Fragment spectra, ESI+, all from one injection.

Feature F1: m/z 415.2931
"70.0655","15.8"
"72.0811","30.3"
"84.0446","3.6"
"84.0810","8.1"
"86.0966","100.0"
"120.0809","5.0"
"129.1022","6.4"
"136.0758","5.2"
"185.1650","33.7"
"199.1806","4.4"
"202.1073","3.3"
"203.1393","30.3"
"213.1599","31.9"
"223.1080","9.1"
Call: Ion C20H39N4O5+, likely [M+H]+ of C20H38N4O5; structure open. (p = 0.96). It comes off at 2.2 min.
Annotated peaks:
  223.1080 C11H15N2O3+
  213.1599 C11H21N2O2+
  203.1393 C9H19N2O3+
  199.1806 C11H23N2O+
  185.1650 C10H21N2O+
  136.0758 C8H10NO+
  129.1022 C6H13N2O+
  120.0809 C8H10N+
  86.0966 C5H12N+
  84.0810 C5H10N+
  72.0811 C4H10N+
  70.0655 C4H8N+

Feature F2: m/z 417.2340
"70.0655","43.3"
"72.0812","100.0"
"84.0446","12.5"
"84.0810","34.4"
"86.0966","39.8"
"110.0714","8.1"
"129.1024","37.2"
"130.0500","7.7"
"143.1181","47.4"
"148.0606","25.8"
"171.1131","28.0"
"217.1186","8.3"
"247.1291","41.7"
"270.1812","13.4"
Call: Ion C18H33N4O7+, likely [M+H]+ of C18H32N4O7; structure open. (p = 0.96). It comes off at 1.5 min.
Annotated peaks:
  270.1812 C13H24N3O3+
  247.1291 C10H19N2O5+
  217.1186 C9H17N2O4+
  171.1131 C8H15N2O2+
  148.0606 C5H10NO4+
  143.1181 C7H15N2O+
  130.0500 C5H8NO3+
  129.1024 C6H13N2O+
  110.0714 C5H8N3+
  86.0966 C5H12N+
  84.0810 C5H10N+
  84.0446 C4H6NO+
  72.0812 C4H10N+
  70.0655 C4H8N+

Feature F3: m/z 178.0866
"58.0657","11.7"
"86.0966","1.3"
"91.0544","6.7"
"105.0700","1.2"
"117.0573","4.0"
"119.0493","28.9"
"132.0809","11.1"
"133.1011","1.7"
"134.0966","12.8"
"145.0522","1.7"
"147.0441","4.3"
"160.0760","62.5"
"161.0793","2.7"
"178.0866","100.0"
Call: Ion C10H12NO2+, likely [M+H]+ of C10H11NO2; structure open. (p = 0.88). It comes off at 1.6 min.
Possible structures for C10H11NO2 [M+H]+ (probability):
  CN1CC23CC1C=CC2=CC(=O)O3 (0.06)
  3-(methylaminomethyl)-3H-2-benzofuran-1-one, CNCC1OC(=O)c2ccccc21 (0.06)
  not listed (0.88)
Annotated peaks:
  178.0866 precursor
  160.0760 C10H10NO+ (loss of H2O)
  147.0441 C9H7O2+ (loss of CH5N)
  134.0966 C9H12N+ (loss of CO2)
  132.0809 C9H10N+ (loss of CH2O2)
  119.0493 C8H7O+ (loss of C2H5NO)
  91.0544 C7H7+ (loss of C3H5NO2)
  58.0657 C3H8N+

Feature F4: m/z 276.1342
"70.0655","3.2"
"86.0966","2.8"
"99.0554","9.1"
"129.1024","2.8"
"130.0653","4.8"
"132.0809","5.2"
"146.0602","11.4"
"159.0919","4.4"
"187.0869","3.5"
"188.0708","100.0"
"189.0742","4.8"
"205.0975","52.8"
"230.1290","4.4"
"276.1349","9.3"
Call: Ion formula C14H18N3O3+; adduct and structure open. Likely class: Carboxylic acids and derivatives. (p = 1.00). It comes off at 1.7 min.
Annotated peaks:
  276.1349 precursor
  230.1290 C13H16N3O+ (loss of CH2O2)
  205.0975 C11H13N2O2+ (loss of C3H5NO)
  188.0708 C11H10NO2+ (loss of C3H8N2O)
  159.0919 C10H11N2+
  146.0602 C9H8NO+
  132.0809 C9H10N+
  130.0653 C9H8N+
  99.0554 C4H7N2O+

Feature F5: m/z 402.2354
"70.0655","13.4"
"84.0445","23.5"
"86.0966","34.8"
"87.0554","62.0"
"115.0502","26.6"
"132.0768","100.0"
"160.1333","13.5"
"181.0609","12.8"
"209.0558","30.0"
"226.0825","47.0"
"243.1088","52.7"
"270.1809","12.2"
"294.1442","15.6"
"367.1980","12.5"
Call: Ion C17H32N5O6+, likely [M+H]+ of C17H31N5O6; structure open. (p = 0.97). It comes off at 2.2 min.
Annotated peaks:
  367.1980 C17H27N4O5+ (loss of H2O + NH3)
  294.1442 C14H20N3O4+
  270.1809 C13H24N3O3+
  243.1088 C9H15N4O4+
  226.0825 C9H12N3O4+
  209.0558 C9H9N2O4+
  181.0609 C8H9N2O3+
  160.1333 C8H18NO2+
  132.0768 C4H10N3O2+
  115.0502 C4H7N2O2+
  87.0554 C3H7N2O+
  86.0966 C5H12N+
  84.0445 C4H6NO+
  70.0655 C4H8N+

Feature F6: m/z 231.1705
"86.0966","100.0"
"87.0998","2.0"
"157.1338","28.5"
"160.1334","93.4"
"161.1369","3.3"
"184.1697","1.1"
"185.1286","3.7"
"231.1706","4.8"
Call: Ion C11H23N2O3+, likely [M+H]+ of C11H22N2O3; structure open. Likely class: Carboxylic acids and derivatives. (p = 1.00). It comes off at 2.3 min.
Possible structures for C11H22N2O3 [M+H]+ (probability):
  CCOC(=O)C(CC(C)C)NC(=O)C(C)N (0.30)
  ethyl 2-[[(2S)-2-aminopropanoyl]amino]-3-methylpentanoate, CCOC(=O)C(NC(=O)C(C)N)C(C)CC (0.15)
  not listed (0.55)
Annotated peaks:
  231.1706 precursor
  160.1334 C8H18NO2+ (loss of C3H5NO)
  157.1338 C8H17N2O+ (loss of C3H6O2)
  86.0966 C5H12N+

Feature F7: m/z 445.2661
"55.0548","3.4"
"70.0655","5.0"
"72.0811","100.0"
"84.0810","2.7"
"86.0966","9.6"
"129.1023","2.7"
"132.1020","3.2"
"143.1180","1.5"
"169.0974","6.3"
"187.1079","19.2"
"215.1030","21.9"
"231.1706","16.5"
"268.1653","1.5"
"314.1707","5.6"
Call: Ion C20H37N4O7+, likely [M+H]+ of C20H36N4O7; structure open. (p = 1.00). It comes off at 2.3 min.
Annotated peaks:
  314.1707 C14H24N3O5+
  231.1706 C11H23N2O3+
  215.1030 C9H15N2O4+
  187.1079 C8H15N2O3+
  169.0974 C8H13N2O2+
  86.0966 C5H12N+
  72.0811 C4H10N+
  70.0655 C4H8N+

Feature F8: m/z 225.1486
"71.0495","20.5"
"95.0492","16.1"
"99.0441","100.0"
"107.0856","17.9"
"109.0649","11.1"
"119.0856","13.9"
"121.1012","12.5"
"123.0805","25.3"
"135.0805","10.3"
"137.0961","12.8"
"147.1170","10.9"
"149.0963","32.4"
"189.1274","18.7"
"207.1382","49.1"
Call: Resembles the [M+H]+ spectrum of 7-methylidene-10-oxo-4-propan-2-ylundec-5-enoic acid (C=C(C=CC(CCC(=O)O)C(C)C)CCC(C)=O, m/z 253.1798); the precursor differs by -C2H4. Formula C13H20O3, [M+H]+. The link is tentative. It comes off at 2.3 min.
Annotated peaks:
  207.1382 C13H19O2+ (loss of H2O)
  189.1274 C13H17O+ (loss of 2 H2O)
  149.0963 C10H13O+ (loss of C3H8O2)
  147.1170 C11H15+ (loss of C2H6O3)
  137.0961 C9H13O+ (loss of C4H8O2)
  119.0856 C9H11+
  109.0649 C7H9O+
  107.0856 C8H11+
  99.0441 C5H7O2+
  95.0492 C6H7O+

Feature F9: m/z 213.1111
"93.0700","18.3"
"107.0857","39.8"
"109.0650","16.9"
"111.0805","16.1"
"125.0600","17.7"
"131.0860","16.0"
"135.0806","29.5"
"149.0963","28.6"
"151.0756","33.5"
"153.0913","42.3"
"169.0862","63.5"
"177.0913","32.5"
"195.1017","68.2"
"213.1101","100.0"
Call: No annotation. It comes off at 1.3 min.

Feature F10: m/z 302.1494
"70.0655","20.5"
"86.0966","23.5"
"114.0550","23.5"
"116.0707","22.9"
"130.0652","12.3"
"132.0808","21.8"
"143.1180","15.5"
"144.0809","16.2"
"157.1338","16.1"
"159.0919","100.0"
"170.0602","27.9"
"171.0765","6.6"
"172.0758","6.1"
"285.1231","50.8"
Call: [M+H]+ of C16H19N3O3. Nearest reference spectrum trp-pro, NC(Cc1c[nH]c2ccccc12)C(=O)N1CCCC1C(=O)O; the fit is partial, so an isomer is as likely. It comes off at 2.1 min.
Annotated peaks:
  285.1231 C16H17N2O3+ (loss of NH3)
  170.0602 C11H8NO+
  159.0919 C10H11N2+
  144.0809 C10H10N+
  132.0808 C9H10N+

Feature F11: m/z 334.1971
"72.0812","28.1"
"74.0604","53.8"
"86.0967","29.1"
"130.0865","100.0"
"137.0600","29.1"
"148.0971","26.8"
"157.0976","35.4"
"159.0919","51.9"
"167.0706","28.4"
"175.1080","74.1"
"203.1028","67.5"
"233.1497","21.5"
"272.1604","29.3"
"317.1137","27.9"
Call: Ion formula C14H28N3O6+; adduct and structure open. (p = 0.98). It comes off at 1.2 min.
Annotated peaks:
  272.1604 C12H22N3O4+ (loss of C2H6O2)
  233.1497 C10H21N2O4+
  203.1028 C8H15N2O4+
  175.1080 C7H15N2O3+
  167.0706 C9H11O3+
  159.0919 C10H11N2+
  157.0976 C7H13N2O2+
  148.0971 C6H14NO3+
  137.0600 C8H9O2+
  130.0865 C6H12NO2+
  86.0967 C5H12N+
  74.0604 C3H8NO+
  72.0812 C4H10N+

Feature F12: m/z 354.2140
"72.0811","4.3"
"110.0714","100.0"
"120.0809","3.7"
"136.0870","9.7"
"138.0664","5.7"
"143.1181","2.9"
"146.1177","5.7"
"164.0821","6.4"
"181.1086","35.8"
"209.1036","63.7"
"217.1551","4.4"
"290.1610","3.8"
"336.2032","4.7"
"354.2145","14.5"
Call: Ion C16H28N5O4+, likely [M+H]+ of C16H27N5O4; structure open. (p = 0.93). It comes off at 1.1 min.
Annotated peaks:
  354.2145 precursor
  336.2032 C16H26N5O3+ (loss of H2O)
  217.1551 C10H21N2O3+
  209.1036 C9H13N4O2+
  181.1086 C8H13N4O+
  164.0821 C8H10N3O+
  146.1177 C7H16NO2+
  138.0664 C6H8N3O+
  136.0870 C7H10N3+
  110.0714 C5H8N3+
  72.0811 C4H10N+

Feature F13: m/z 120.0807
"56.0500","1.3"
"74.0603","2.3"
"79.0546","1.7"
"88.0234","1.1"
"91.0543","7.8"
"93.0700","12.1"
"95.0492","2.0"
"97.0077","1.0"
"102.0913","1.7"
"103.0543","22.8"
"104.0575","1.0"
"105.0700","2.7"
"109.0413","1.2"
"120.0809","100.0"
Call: Ion formula C8H10N+; adduct and structure open. May be an in-source fragment. (p = 1.00). It comes off at 2.1 min.
Annotated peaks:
  120.0809 precursor
  103.0543 C8H7+ (loss of NH3)
  93.0700 C7H9+ (loss of HCN)
  91.0543 C7H7+ (loss of CH3N)
  79.0546 C6H7+ (loss of C2H3N)
  56.0500 C3H6N+ (loss of C5H4)

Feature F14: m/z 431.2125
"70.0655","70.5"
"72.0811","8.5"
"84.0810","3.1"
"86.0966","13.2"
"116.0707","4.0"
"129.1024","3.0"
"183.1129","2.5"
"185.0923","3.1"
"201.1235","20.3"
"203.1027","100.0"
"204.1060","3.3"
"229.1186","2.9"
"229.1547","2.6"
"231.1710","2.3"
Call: Ion C18H31N4O8+, likely [M+H]+ of C18H30N4O8; structure open. Likely class: Polypeptides. (p = 1.00). It comes off at 1.1 min.
Possible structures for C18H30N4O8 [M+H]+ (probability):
  CCC(C)C(NC(=O)C(N)CC(=O)O)C(=O)N1CCCC1C(=O)NC(CO)C(=O)O (in silico) (0.11)
  CC(C)CC(NC(=O)C(N)CC(=O)O)C(=O)N1CCCC1C(=O)NC(CO)C(=O)O (in silico) (0.06)
  not listed (0.83)
Annotated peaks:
  203.1027 C8H15N2O4+
  201.1235 C9H17N2O3+
  86.0966 C5H12N+
  72.0811 C4H10N+
  70.0655 C4H8N+

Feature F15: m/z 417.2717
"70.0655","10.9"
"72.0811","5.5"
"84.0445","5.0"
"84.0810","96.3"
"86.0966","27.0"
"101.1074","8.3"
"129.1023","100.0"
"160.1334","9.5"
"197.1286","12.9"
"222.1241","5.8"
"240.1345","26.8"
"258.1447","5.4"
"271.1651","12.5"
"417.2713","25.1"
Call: Ion C19H37N4O6+, likely [M+H]+ of C19H36N4O6; structure open. (p = 0.93). It comes off at 1.8 min.
Annotated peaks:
  417.2713 precursor
  271.1651 C13H23N2O4+
  258.1447 C11H20N3O4+
  240.1345 C11H18N3O3+
  222.1241 C11H16N3O2+
  197.1286 C10H17N2O2+
  160.1334 C8H18NO2+
  129.1023 C6H13N2O+
  101.1074 C5H13N2+
  86.0966 C5H12N+
  84.0810 C5H10N+
  84.0445 C4H6NO+
  72.0811 C4H10N+
  70.0655 C4H8N+

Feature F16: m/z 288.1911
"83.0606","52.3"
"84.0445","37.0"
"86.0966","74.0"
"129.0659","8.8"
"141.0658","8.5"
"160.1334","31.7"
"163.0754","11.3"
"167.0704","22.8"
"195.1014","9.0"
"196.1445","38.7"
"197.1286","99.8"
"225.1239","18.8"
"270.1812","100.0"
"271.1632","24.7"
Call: Ion C13H26N3O4+, likely [M+H]+ of C13H25N3O4; structure open. (p = 0.79). It comes off at 2.2 min.
Annotated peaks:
  270.1812 C13H24N3O3+ (loss of H2O)
  225.1239 C11H17N2O3+ (loss of C2H9NO)
  197.1286 C10H17N2O2+ (loss of C3H9NO2)
  196.1445 C10H18N3O+ (loss of C3H8O3)
  195.1014 C11H15O3+ (loss of C2H11N3O)
  163.0754 C10H11O2+
  160.1334 C8H18NO2+
  141.0658 C6H9N2O2+
  129.0659 C5H9N2O2+
  86.0966 C5H12N+
  84.0445 C4H6NO+
  83.0606 C4H7N2+

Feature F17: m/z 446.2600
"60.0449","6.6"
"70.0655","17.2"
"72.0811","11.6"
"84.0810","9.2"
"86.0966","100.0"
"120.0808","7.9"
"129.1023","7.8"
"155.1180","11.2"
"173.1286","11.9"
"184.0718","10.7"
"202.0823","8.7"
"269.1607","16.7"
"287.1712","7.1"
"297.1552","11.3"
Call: Ion C19H36N5O7+, likely [M+H]+ of C19H35N5O7; structure open. (p = 0.91). It comes off at 2.2 min.
Annotated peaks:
  297.1552 C13H21N4O4+
  287.1712 C12H23N4O4+
  202.0823 C7H12N3O4+
  184.0718 C7H10N3O3+
  173.1286 C8H17N2O2+
  155.1180 C8H15N2O+
  129.1023 C6H13N2O+
  120.0808 C8H10N+
  86.0966 C5H12N+
  84.0810 C5H10N+
  72.0811 C4H10N+
  70.0655 C4H8N+
  60.0449 C2H6NO+

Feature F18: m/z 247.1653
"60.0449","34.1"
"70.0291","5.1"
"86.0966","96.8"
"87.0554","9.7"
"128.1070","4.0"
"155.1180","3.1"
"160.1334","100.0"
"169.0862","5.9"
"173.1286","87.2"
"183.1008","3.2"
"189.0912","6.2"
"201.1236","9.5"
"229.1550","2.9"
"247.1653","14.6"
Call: Ion formula C11H23N2O4+; adduct and structure open. (p = 1.00). It comes off at 2.2 min.
Annotated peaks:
  247.1653 precursor
  201.1236 C9H17N2O3+ (loss of C2H6O)
  173.1286 C8H17N2O2+ (loss of C3H6O2)
  169.0862 C9H13O3+ (loss of C2H10N2O)
  160.1334 C8H18NO2+ (loss of C3H5NO2)
  128.1070 C7H14NO+
  87.0554 C3H7N2O+
  86.0966 C5H12N+
  70.0291 C3H4NO+
  60.0449 C2H6NO+

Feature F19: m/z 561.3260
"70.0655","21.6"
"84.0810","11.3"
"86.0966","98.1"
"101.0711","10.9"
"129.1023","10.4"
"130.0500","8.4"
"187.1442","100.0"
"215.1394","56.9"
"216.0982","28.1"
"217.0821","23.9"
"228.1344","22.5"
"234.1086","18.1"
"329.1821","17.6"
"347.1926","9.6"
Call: Ion C24H45N6O9+, likely [M+H]+ of C24H44N6O9; structure open. (p = 0.99). It comes off at 2.0 min.
Annotated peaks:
  347.1926 C14H27N4O6+
  234.1086 C8H16N3O5+
  228.1344 C10H18N3O3+
  217.0821 C8H13N2O5+
  216.0982 C8H14N3O4+
  215.1394 C10H19N2O3+
  187.1442 C9H19N2O2+
  130.0500 C5H8NO3+
  129.1023 C6H13N2O+
  101.0711 C4H9N2O+
  86.0966 C5H12N+
  84.0810 C5H10N+
  70.0655 C4H8N+

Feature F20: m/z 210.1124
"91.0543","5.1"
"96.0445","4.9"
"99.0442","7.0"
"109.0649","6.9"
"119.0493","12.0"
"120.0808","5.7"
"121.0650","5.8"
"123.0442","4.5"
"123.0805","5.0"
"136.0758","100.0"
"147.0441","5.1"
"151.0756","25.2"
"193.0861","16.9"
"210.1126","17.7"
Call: Formula C11H15NO3, ion [M+H]+. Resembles Tyrosine ethyl ester (CCOC(=O)C(N)Cc1ccc(O)cc1) but not peak for peak; possibly an isomer. It comes off at 1.5 min.
Annotated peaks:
  210.1126 precursor
  193.0861 C11H13O3+ (loss of NH3)
  151.0756 C9H11O2+ (loss of C2H5NO)
  147.0441 C9H7O2+ (loss of C2H9NO)
  136.0758 C8H10NO+ (loss of C3H6O2)
  123.0442 C7H7O2+ (loss of C4H9NO)
  121.0650 C8H9O+ (loss of C3H7NO2)
  119.0493 C8H7O+ (loss of C3H9NO2)
  91.0543 C7H7+

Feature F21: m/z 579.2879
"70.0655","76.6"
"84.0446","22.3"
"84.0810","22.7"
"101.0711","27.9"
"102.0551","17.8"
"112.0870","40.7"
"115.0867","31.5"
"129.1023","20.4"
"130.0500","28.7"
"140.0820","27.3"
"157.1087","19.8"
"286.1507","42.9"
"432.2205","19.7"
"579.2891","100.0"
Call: Ion C25H39N8O8+, likely [M+H]+ of C25H38N8O8; structure open. (p = 0.98). It comes off at 1.7 min.
Possible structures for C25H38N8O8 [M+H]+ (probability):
  CC(=O)NC(CO)C(=O)NC(CCCNC(=N)N)C(=O)NC(CCC(N)=O)C(=O)NC(Cc1ccccc1)C(=O)O (in silico) (0.19)
  not listed (0.81)
Annotated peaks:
  579.2891 precursor
  432.2205 C16H30N7O7+
  157.1087 C6H13N4O+
  140.0820 C6H10N3O+
  130.0500 C5H8NO3+
  129.1023 C6H13N2O+
  115.0867 C5H11N2O+
  112.0870 C5H10N3+
  102.0551 C4H8NO2+
  101.0711 C4H9N2O+
  84.0810 C5H10N+
  84.0446 C4H6NO+
  70.0655 C4H8N+

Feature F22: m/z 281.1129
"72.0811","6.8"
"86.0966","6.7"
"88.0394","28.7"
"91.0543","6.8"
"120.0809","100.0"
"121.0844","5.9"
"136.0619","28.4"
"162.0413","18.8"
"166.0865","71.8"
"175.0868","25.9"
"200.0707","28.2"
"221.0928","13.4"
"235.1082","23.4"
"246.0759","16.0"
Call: Level 2: Asp-Phe | C13H16N2O5 | [M+H]+ | NC(CC(=O)O)C(O)=NC(Cc1ccccc1)C(=O)O. It comes off at 1.1 min.
Annotated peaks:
  246.0759 C13H12NO4+ (loss of H2O + NH3)
  235.1082 C12H15N2O3+ (loss of CH2O2)
  221.0928 C11H13N2O3+ (loss of C2H4O2)
  200.0707 C12H10NO2+ (loss of CH7NO3)
  175.0868 C10H11N2O+
  166.0865 C9H12NO2+
  120.0809 C8H10N+ phenylalanine immonium
  91.0543 C7H7+ benzyl/tropylium
  88.0394 C3H6NO2+

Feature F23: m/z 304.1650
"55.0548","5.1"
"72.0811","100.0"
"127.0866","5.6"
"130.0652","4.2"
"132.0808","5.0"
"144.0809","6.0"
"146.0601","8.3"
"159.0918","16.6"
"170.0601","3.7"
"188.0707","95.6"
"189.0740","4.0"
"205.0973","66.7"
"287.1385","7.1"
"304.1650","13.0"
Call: [M+H]+ of Val-trp (C16H21N3O3); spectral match. C(=O)(O)C(Cc1c[nH]c2ccccc12)NC(=O)C(N)C(C)C. It comes off at 2.0 min.
Annotated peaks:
  304.1650 precursor
  287.1385 C16H19N2O3+ (loss of NH3)
  205.0973 C11H13N2O2+ (loss of C5H9NO)
  188.0707 C11H10NO2+
  170.0601 C11H8NO+
  159.0918 C10H11N2+ tryptophan immonium
  146.0601 C9H8NO+
  144.0809 C10H10N+
  132.0808 C9H10N+
  130.0652 C9H8N+ indolylmethyl (quinolinium)
  127.0866 C6H11N2O+
  72.0811 C4H10N+ valine immonium
  55.0548 C4H7+

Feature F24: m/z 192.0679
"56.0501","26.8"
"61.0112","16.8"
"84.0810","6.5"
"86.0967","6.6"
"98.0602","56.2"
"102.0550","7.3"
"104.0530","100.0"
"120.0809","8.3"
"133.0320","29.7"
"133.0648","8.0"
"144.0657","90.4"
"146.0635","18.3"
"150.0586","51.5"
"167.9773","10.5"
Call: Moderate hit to N-acetyl-dl-methionine, C(CC(NC(C)=O)C(=O)O)SC; C7H13NO3S as [M+H]+. The formula is firmer than the structure. Alternative with the same formula: CCCC(=O)NC(CS)C(=O)O. It comes off at 1.2 min.
Annotated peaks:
  150.0586 C5H12NO2S+ (loss of C2H2O)
  146.0635 C6H12NOS+ (loss of CH2O2)
  144.0657 C6H10NO3+ (loss of CH4S)
  133.0320 C5H9O2S+ (loss of C2H5NO)
  104.0530 C4H10NS+ (loss of C3H4O3)
  102.0550 C4H8NO2+ (loss of C3H6OS)
  98.0602 C5H8NO+ (loss of C2H6O2S)
  61.0112 C2H5S+
  56.0501 C3H6N+

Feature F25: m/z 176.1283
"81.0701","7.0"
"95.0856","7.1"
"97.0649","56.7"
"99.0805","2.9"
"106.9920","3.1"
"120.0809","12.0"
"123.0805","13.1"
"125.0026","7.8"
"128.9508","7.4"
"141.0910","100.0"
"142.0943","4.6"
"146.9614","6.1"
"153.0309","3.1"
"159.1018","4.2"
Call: Ion C8H18NO3+, likely [M+NH4]+ of C8H14O3; structure open. (p = 0.96). It comes off at 1.1 min.
Possible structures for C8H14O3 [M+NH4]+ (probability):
  5-ethyl-5-[(1R)-1-hydroxyethyl]oxolan-2-one, CCC1(C(C)O)CCC(=O)O1 (0.05)
  4-ethyl-5-oxohexanoic acid, CCC(CCC(=O)O)C(C)=O (0.05)
  6-(1-hydroxyethyl)-5-methyloxan-2-one, CC(O)C1OC(=O)CCC1C (0.04)
  not listed (0.86)
Annotated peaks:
  159.1018 C8H15O3+ (loss of NH3)
  141.0910 C8H13O2+ (loss of H2O + NH3)
  97.0649 C6H9O+ (loss of C2H9NO2)
  95.0856 C7H11+ (loss of CH7NO3)
  81.0701 C6H9+ (loss of C2H9NO3)

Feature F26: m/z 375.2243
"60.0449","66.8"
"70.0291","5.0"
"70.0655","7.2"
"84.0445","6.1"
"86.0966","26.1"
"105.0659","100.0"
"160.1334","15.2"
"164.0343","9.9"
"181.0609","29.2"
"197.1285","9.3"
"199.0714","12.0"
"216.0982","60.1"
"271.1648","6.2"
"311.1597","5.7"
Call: Ion C16H31N4O6+, likely [M+H]+ of C16H30N4O6; structure open. (p = 1.00). It comes off at 2.2 min.
Possible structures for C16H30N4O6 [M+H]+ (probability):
  CCOC(=O)C(CC(C)C)NC(=O)C(CCC(N)=O)NC(=O)C(N)CO (in silico) (0.13)
  not listed (0.87)
Annotated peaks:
  311.1597 C15H23N2O5+ (loss of CH8N2O)
  271.1648 C13H23N2O4+
  216.0982 C8H14N3O4+
  199.0714 C8H11N2O4+
  197.1285 C10H17N2O2+
  181.0609 C8H9N2O3+
  164.0343 C8H6NO3+
  160.1334 C8H18NO2+
  105.0659 C3H9N2O2+
  86.0966 C5H12N+
  84.0445 C4H6NO+
  70.0655 C4H8N+
  70.0291 C3H4NO+
  60.0449 C2H6NO+

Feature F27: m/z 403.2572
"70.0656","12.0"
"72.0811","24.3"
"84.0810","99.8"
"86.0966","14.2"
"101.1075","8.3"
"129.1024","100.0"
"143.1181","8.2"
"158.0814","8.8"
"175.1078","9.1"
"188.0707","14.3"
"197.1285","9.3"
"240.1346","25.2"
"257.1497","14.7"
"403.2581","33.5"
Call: Ion C18H35N4O6+, likely [M+H]+ of C18H34N4O6; structure open. (p = 0.95). It comes off at 1.1 min.
Annotated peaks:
  403.2581 precursor
  257.1497 C12H21N2O4+
  240.1346 C11H18N3O3+
  197.1285 C10H17N2O2+
  188.0707 C11H10NO2+
  175.1078 C7H15N2O3+
  158.0814 C7H12NO3+
  143.1181 C7H15N2O+
  129.1024 C6H13N2O+
  101.1075 C5H13N2+
  86.0966 C5H12N+
  84.0810 C5H10N+
  72.0811 C4H10N+
  70.0656 C4H8N+

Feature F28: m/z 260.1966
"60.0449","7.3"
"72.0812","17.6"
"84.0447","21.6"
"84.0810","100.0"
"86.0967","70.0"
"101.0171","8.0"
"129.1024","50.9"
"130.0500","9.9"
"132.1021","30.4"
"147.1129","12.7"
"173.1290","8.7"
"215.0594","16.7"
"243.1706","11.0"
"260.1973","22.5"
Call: Ion formula C12H26N3O3+; adduct and structure open. (p = 1.00). It comes off at 1.1 min.
Annotated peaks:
  260.1973 precursor
  243.1706 C12H23N2O3+ (loss of NH3)
  173.1290 C8H17N2O2+ (loss of C4H9NO)
  147.1129 C6H15N2O2+
  132.1021 C6H14NO2+
  130.0500 C5H8NO3+
  129.1024 C6H13N2O+
  86.0967 C5H12N+
  84.0810 C5H10N+
  84.0447 C4H6NO+
  72.0812 C4H10N+
  60.0449 C2H6NO+

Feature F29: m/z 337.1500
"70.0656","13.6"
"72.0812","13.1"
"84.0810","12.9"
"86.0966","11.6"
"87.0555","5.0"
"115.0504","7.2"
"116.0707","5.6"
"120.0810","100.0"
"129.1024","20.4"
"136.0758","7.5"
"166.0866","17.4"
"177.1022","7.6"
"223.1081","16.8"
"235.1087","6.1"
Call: Ion C15H21N4O5+, likely [M+H]+ of C15H20N4O5; structure open. (p = 0.95). It comes off at 1.1 min.
Annotated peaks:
  235.1087 C12H15N2O3+
  223.1081 C11H15N2O3+
  177.1022 C10H13N2O+
  166.0866 C9H12NO2+
  136.0758 C8H10NO+
  129.1024 C6H13N2O+
  120.0810 C8H10N+
  116.0707 C5H10NO2+
  115.0504 C4H7N2O2+
  87.0555 C3H7N2O+
  86.0966 C5H12N+
  84.0810 C5H10N+
  72.0812 C4H10N+
  70.0656 C4H8N+

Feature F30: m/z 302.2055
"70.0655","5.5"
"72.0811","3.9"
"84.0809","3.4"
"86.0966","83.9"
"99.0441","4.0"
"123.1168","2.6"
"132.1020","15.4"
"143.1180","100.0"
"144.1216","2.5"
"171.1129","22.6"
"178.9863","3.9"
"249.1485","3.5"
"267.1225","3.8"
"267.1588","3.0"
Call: Ion C14H28N3O4+, likely [M+H]+ of C14H27N3O4; structure open. (p = 0.85). It comes off at 2.3 min.
Annotated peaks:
  171.1129 C8H15N2O2+
  143.1180 C7H15N2O+
  132.1020 C6H14NO2+
  86.0966 C5H12N+
  70.0655 C4H8N+

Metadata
Sample origin: Homo sapiens
Mass spectrometer: Q Exactive
This injection: method: C18 positive ESI, Q Exactive; extract: ethanol-water (9:1); material: vagina; clinical group: healthy
Study: Amerindians UrbanizationGradient
